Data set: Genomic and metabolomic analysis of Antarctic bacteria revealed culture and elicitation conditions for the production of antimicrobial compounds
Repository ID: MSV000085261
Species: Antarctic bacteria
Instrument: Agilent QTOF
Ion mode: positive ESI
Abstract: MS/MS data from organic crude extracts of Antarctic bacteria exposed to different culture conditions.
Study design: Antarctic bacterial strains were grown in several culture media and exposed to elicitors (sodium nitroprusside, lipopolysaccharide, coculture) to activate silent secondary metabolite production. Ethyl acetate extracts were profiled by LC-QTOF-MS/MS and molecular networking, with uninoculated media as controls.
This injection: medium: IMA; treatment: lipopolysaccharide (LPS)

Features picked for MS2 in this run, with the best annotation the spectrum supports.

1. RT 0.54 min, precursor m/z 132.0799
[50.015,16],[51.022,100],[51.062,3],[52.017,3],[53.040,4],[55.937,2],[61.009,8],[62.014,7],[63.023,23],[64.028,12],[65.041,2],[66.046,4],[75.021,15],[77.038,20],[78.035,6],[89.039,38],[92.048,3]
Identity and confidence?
Assigned ions: 89.039 C7H5+, 51.022 C4H3+. The ion is C9H10N+.

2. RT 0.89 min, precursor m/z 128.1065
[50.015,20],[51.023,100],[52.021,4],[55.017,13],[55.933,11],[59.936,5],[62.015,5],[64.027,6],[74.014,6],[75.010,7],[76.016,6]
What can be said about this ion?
Fragment formulas: 55.017 C3H3O+, 51.023 C4H3+. The ion is C7H14NO+.

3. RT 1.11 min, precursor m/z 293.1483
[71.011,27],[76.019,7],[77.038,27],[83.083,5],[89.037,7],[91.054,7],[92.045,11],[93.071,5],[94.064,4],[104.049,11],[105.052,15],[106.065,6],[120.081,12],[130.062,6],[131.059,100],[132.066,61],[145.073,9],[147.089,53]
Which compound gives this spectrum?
Assigned ions: 132.066 C5H10NO3+, 131.059 C8H7N2+, 120.081 C8H10N+, 104.049 C7H6N+, 77.038 C6H5+, 71.011 C3H3O2+. Likely formula C15H20N2O4 ([M+H]+, ion C15H21N2O4+). Class: Nucleoside and nucleotide analogues.

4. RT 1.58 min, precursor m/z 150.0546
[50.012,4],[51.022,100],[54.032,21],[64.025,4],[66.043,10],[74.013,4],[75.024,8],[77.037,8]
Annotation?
Main product ions: 77.037 C6H5+, 54.032 C3H4N+, 51.022 C4H3+. The ion is C8H8NO2+.

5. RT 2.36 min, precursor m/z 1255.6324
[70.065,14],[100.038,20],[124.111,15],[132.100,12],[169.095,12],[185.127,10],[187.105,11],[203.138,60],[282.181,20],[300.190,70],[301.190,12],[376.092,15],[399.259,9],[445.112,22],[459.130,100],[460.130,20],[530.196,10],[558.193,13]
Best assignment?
Likely formula C62H86N12O16 ([M+H]+, ion C62H87N12O16+). Class: Peptidomimetics.
Structure candidates for C62H86N12O16 [M+H]+, most likely first: 0.23 Actinomycin D, Cc1c2oc3c(C)ccc(C(=O)NC4C(=O)NC(C(C)C)C(=O)N5CCCC5C(=O)N(C)CC(=O)N(C)C(C(C)C)C(=O)OC4C)c3nc-2c(C(=O)NC2C(=O)NC(C(C)C)C(=O)N3CCCC3C(=O)N(C)CC(=O)N(C)C(C(C)C)C(=O)OC2C)c(N)c1=O; 0.07 Cc1c2oc3c(C)ccc(C(N)=O)c3nc-2c(C(=O)N(C2C(=O)NC(C(C)C)C(=O)N3CCCC3C(=O)N(C)CC(=O)N(C)C(C(C)C)C(=O)OC2C)C2C(=O)NC(C(C)C)C(=O)N3CCCC3C(=O)N(C)CC(=O)N(C)C(C(C)C)C(=O)OC2C)c(N)c1=O; 0.06 Cc1c2nc3c(C)ccc(C(=O)NC4C(=O)NC(C(C)C)C(=O)N5CCCC5C(=O)N(C)CC(=O)N(C)C(C(C)C)C(=O)OC4C)c3oc-2c(C(=O)NC2C(=O)NC(C(C)C)C(=O)N3CCCC3C(=O)N(C)CC(=O)N(C)C(C(C)C)C(=O)OC2C)c(=O)c1N; 0.05 Cc1c2oc3c(C)ccc(C(=O)NC4C(=O)NC(C(C)C)C(=O)N5CCCC5C(=O)N(C)CC(=O)N(C)C(C(C)C)C(=O)OC4C)c3nc-2c(C(=O)NC2C(=O)CC2OC(=O)C(C(C)C)N(C)C(=O)CN(C)C(=O)C2CCCN2C(=O)C(N)C(C)C)c(N)c1=O; 0.59 something else
